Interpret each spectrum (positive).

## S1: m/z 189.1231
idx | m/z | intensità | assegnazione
1 | 86.0968 | 61 | C5H12N+ (loss of C3H5NO3)
2 | 132.1035 | 57 | 
3 | 133.0309 | 11 | 
4 | 133.1041 | 12 | 
5 | 143.1178 | 100 | C7H15N2O+ (loss of CH2O2)
6 | 144.1212 | 19 | 
7 | 164.0606 | 9 | 
8 | 170.1275 | 8 | 
9 | 171.1092 | 12 | 
10 | 189.1238 | 32 | C8H17N2O3+ (precursor)
[M+H]+ of Gly-Leu (C8H16N2O3); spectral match. CC(C)CC(NC(=O)CN)C(=O)O Regioisomers cannot be ruled out by MS2. (Carboxylic acids and derivatives). Retention 0.6 min.

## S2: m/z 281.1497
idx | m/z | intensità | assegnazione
1 | 91.0534 | 25 | C7H7+ (loss of C7H14N2O4)
2 | 110.0671 | 8 | 
3 | 111.1168 | 8 | C8H15+ (loss of C6H6N2O4)
4 | 121.0685 | 12 | 
5 | 136.0753 | 100 | C8H10NO+ (loss of C6H11NO3)
6 | 137.0773 | 8 | 
7 | 149.0283 | 10 | 
8 | 154.0169 | 9 | 
9 | 195.1155 | 12 | 
10 | 222.0796 | 8 | 
Likely formula C14H20N2O4 ([M+H]+, ion C14H21N2O4+). Likely class: Carboxylic acids and derivatives. (p = 0.96). Retention 0.7 min.
Chance of each structure for C14H20N2O4 [M+H]+: Tyrosyl-Valine, CC(C)C(NC(=O)C(N)Cc1ccc(O)cc1)C(=O)O: 14% | CCCC(NC(=O)C(N)Cc1ccc(O)cc1)C(=O)O (in silico): 7% | CCCC(N)C(=O)NC(Cc1ccc(O)cc1)C(=O)O: 4% | something else: 75%

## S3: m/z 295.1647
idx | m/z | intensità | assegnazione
1 | 87.0804 | 5 | 
2 | 108.0804 | 5 | 
3 | 119.0498 | 9 | C8H7O+ (loss of C7H16N2O3)
4 | 132.0992 | 5 | 
5 | 136.0756 | 100 | C8H10NO+ (loss of C7H13NO3)
6 | 137.0756 | 18 | 
7 | 249.1590 | 7 | C14H21N2O2+ (loss of CH2O2)
8 | 268.0338 | 6 | 
9 | 278.1297 | 5 | 
10 | 295.1645 | 26 | C15H23N2O4+ (precursor)
Formula C15H22N2O4, ion [M+H]+. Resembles H-Tyr-Leu-OH (CC(C)CC(NC(=O)C(N)Cc1ccc(O)cc1)C(=O)O) but not peak for peak; possibly an isomer. Ambiguous: H-Tyr-Ile-OH (CCC(C)C(NC(=O)C(N)Cc1ccc(O)cc1)C(=O)O) fits too. (Carboxylic acids and derivatives). Retention 2.0 min.

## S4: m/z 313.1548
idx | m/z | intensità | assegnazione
1 | 103.0563 | 19 | 
2 | 116.0767 | 10 | 
3 | 120.0804 | 100 | C8H10N+ (loss of C10H11NO3)
4 | 121.0832 | 14 | 
5 | 149.0552 | 15 | 
6 | 151.0382 | 15 | C8H7O3+ (loss of C10H14N2)
7 | 157.1310 | 12 | 
8 | 231.2236 | 11 | 
9 | 247.1088 | 10 | C13H15N2O3+ (loss of C5H6)
10 | 311.1872 | 15 | 
Likely formula C18H20N2O3 ([M+H]+, ion C18H21N2O3+). Likely class: Carboxylic acids and derivatives. (p = 0.98). Retention 2.6 min.
Chance of each structure for C18H20N2O3 [M+H]+: Phe-Phe, NC(Cc1ccccc1)C(=O)NC(Cc1ccccc1)C(=O)O: 38% | Cc1ccc(NC(=O)NC(Cc2ccccc2)C(=O)O)cc1C: 13% | Cc1cccc(NC(=O)NC(Cc2ccccc2)C(=O)O)c1C: 3% | something else: 46%

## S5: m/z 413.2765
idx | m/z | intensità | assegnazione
1 | 86.0973 | 5 | C5H12N+
2 | 157.1334 | 10 | C8H17N2O+
3 | 185.1311 | 5 | C14H17+
4 | 185.1518 | 2 | 
5 | 201.1621 | 6 | 
6 | 229.1548 | 100 | C11H21N2O3+ (loss of C9H16N2O2)
7 | 230.1609 | 10 | 
8 | 273.1277 | 5 | 
9 | 342.2297 | 2 | 
10 | 359.1944 | 2 | 
Likely formula C20H36N4O5 ([M+H]+, ion C20H37N4O5+). Likely class: Polypeptides. (p = 0.94). Retention 2.6 min.

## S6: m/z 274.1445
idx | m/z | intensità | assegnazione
1 | 95.0875 | 2 | 
2 | 107.0471 | 5 | 
3 | 115.0485 | 3 | 
4 | 123.0440 | 7 | C7H7O2+ (loss of C9H13NO)
5 | 131.1264 | 3 | 
6 | 147.0416 | 3 | 
7 | 161.0605 | 6 | C10H9O2+ (loss of C6H11NO)
8 | 171.0468 | 4 | 
9 | 189.0544 | 32 | C11H9O3+ (loss of C5H11N)
10 | 274.1448 | 100 | C16H20NO3+ (precursor)
Composition C16H20NO3+; not identified further. (p = 0.99). Retention 3.0 min.

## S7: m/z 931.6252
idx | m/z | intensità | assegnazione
1 | 227.1444 | 11 | C16H19O+
2 | 319.2411 | 16 | C24H31+
3 | 337.2523 | 47 | C24H33O+
4 | 338.2548 | 12 | 
5 | 412.2849 | 100 | C26H38NO3+
6 | 413.2876 | 30 | 
7 | 430.2958 | 38 | C26H40NO4+
8 | 448.3070 | 33 | C26H42NO5+
9 | 466.3165 | 65 | C26H44NO6+
10 | 467.3212 | 21 | 
Composition C52H87N2O12+; not identified further. Likely class: Steroids and steroid derivatives. (p = 1.00). Retention 3.2 min.

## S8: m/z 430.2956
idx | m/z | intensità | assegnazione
1 | 95.0894 | 11 | 
2 | 179.0872 | 12 | 
3 | 199.1497 | 20 | 
4 | 209.1292 | 27 | 
5 | 223.1573 | 11 | C13H21NO2+•
6 | 239.1776 | 13 | C18H23+ (loss of C8H17NO4)
7 | 250.1427 | 11 | C14H20NO3+ (loss of C12H20O)
8 | 319.2419 | 20 | C24H31+ (loss of C2H9NO4)
9 | 337.2532 | 34 | C24H33O+ (loss of C2H7NO3)
10 | 412.2854 | 100 | C26H38NO3+ (loss of H2O)
Composition C26H40NO4+; not identified further. (p = 0.98). Retention 3.2 min.

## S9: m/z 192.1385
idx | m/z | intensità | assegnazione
1 | 91.0558 | 9 | 
2 | 118.0639 | 4 | C8H8N+ (loss of C4H10O)
3 | 119.0485 | 54 | C8H7O+ (loss of C4H11N)
4 | 120.0531 | 7 | 
5 | 192.1387 | 100 | C12H18NO+ (precursor)
Composition C12H18NO+; not identified further. Likely class: Benzene and substituted derivatives. (p = 1.00). Retention 3.3 min.

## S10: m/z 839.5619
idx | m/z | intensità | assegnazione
1 | 355.2623 | 17 | 
2 | 356.2665 | 12 | C22H37NaO2+•
3 | 373.2747 | 7 | C24H37O3+
4 | 374.2773 | 5 | 
5 | 431.2772 | 100 | 
6 | 432.2804 | 25 | 
7 | 449.2862 | 6 | 
8 | 465.2529 | 7 | 
9 | 632.4106 | 5 | 
10 | 839.5608 | 8 | C48H80NaO10+ (precursor)
Composition C48H80NaO10+; not identified further. Likely class: Steroids and steroid derivatives. (p = 1.00). Retention 3.5 min.

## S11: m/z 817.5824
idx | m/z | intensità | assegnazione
1 | 145.1000 | 4 | 
2 | 213.1644 | 5 | C16H21+
3 | 245.1531 | 3 | 
4 | 337.2473 | 4 | 
5 | 355.2632 | 100 | C24H35O2+
6 | 356.2654 | 23 | 
7 | 373.2744 | 56 | C24H37O3+
8 | 374.2791 | 15 | 
9 | 375.2823 | 3 | 
10 | 391.2811 | 4 | 
Composition C48H81O10+; not identified further. Likely class: Steroids and steroid derivatives. (p = 1.00). Retention 3.5 min.
Chance of each structure for C24H40O5 [2M+H]+: cholic acid, CC(CCC(=O)O)C1CCC2C3C(O)CC4CC(O)CCC4(C)C3CC(O)C12C: 30% | something else: 70%

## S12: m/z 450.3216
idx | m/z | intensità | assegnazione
1 | 76.0398 | 3 | 
2 | 175.1466 | 4 | 
3 | 201.1638 | 6 | C15H21+
4 | 215.1819 | 4 | 
5 | 321.2579 | 4 | C24H33+ (loss of C2H11NO5)
6 | 339.2682 | 12 | C24H35O+ (loss of C2H9NO4)
7 | 414.3004 | 100 | C26H40NO3+ (loss of 2 H2O)
8 | 415.3037 | 22 | 
9 | 416.3091 | 3 | 
10 | 432.3087 | 7 | C26H42NO4+ (loss of H2O)
Neutral formula C26H43NO5 ([M+H]+); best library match Glycoursodeoxycholic acid, SMILES CC(CCC(=O)NCC(=O)O)C1CCC2C3C(O)CC4CC(O)CCC4(C)C3CCC12C. The spectrum does not separate it from glycodeoxycholic acid (CC(CCC(=O)NCC(=O)O)C1CCC2C3CCC4CC(O)CCC4(C)C3CC(O)C12C). (Lipids and lipid-like molecules > Steroids and steroid derivatives). Retention 3.6 min.

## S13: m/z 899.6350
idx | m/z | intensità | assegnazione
1 | 306.2095 | 5 | 
2 | 321.2604 | 10 | 
3 | 339.2707 | 27 | 
4 | 414.3028 | 100 | C29H38N2+•
5 | 415.3025 | 25 | C23H43O6+
6 | 432.3120 | 41 | C26H42NO4+
7 | 433.3169 | 11 | 
8 | 450.3200 | 65 | C26H44NO5+
9 | 451.3222 | 14 | 
10 | 452.3264 | 6 | 
Composition C52H87N2O10+; not identified further. Likely class: Steroids and steroid derivatives. (p = 1.00). Retention 3.6 min.

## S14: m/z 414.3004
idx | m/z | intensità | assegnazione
1 | 76.0396 | 11 | C2H6NO2+
2 | 105.0705 | 14 | C8H9+
3 | 107.0822 | 17 | 
4 | 119.0856 | 13 | C9H11+
5 | 133.1037 | 16 | 
6 | 158.0806 | 14 | C7H12NO3+
7 | 211.1566 | 15 | 
8 | 321.2570 | 30 | C24H33+ (loss of C2H7NO3)
9 | 339.2686 | 38 | C24H35O+ (loss of C2H5NO2)
10 | 414.3013 | 100 | C26H40NO3+ (precursor)
Composition C26H40NO3+; not identified further. Likely class: Steroids and steroid derivatives. Possibly formed in the source. (p = 0.99). Retention 3.6 min.

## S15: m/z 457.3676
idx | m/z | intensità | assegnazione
1 | 95.0857 | 54 | C7H11+
2 | 109.1015 | 34 | C8H13+
3 | 135.1163 | 49 | C10H15+
4 | 163.1485 | 30 | C12H19+
5 | 207.1732 | 31 | C14H23O+
6 | 219.1762 | 43 | 
7 | 263.2000 | 55 | C17H27O2+ (loss of C13H22O)
8 | 421.3483 | 59 | 
9 | 439.3546 | 95 | C30H47O2+ (loss of H2O)
10 | 457.3670 | 100 | C30H49O3+ (precursor)
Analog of Soyaspongenol C (CC1(C)C=CC2(C)CCC3(C)C(=CCC4C5(C)CCC(O)C(C)(CO)C5CCC43C)C2C1); mass difference +15.9949, +O. Likely C30H48O3, observed as [M+H]+. The formula is firmer than the structure. Retention 4.7 min.

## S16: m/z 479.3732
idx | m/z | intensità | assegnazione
1 | 95.0839 | 13 | 
2 | 149.0955 | 9 | C10H13O+
3 | 165.0901 | 100 | C10H13O2+
4 | 166.0966 | 10 | 
5 | 205.1185 | 9 | 
6 | 231.1358 | 8 | 
7 | 369.2758 | 7 | 
8 | 425.3435 | 27 | C29H45O2+ (loss of 3 H2O)
9 | 426.3481 | 22 | C29H46O2+•
10 | 443.3531 | 32 | C29H47O3+ (loss of 2 H2O)
Likely formula C29H50O5 ([M+H]+, ion C29H51O5+). Likely class: Prenol lipids. (p = 0.90). Retention 5.0 min.
Chance of each structure for C29H50O5 [M+H]+: Cc1c(C)c2c(c(C)c1O)CCC(C)(CCCC(C)CCCC(C)(O)CCC(O)C(C)(C)O)O2: 29% | Cc1c(C)c2c(c(C)c1O)CCC(C)(CCCC(CO)CCCC(CO)CCCC(C)CO)O2: 7% | CCC(O)C(O)CCC(C)(O)CCCC(C)CCCC1(C)CCc2c(C)c(O)c(C)c(C)c2O1: 6% | something else: 58%

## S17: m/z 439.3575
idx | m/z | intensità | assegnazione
1 | 95.0853 | 25 | C7H11+
2 | 135.1160 | 18 | C10H15+
3 | 177.1635 | 16 | C13H21+
4 | 219.1732 | 27 | C15H23O+
5 | 245.1894 | 52 | C17H25O+ (loss of C13H22O)
6 | 273.2202 | 20 | C19H29O+ (loss of C11H18O)
7 | 285.2240 | 18 | 
8 | 409.3472 | 21 | C29H45O+ (loss of CH2O)
9 | 421.3481 | 36 | C30H45O+ (loss of H2O)
10 | 439.3577 | 100 | C30H47O2+ (precursor)
Composition C30H47O2+; not identified further. (p = 1.00). Retention 5.8 min.
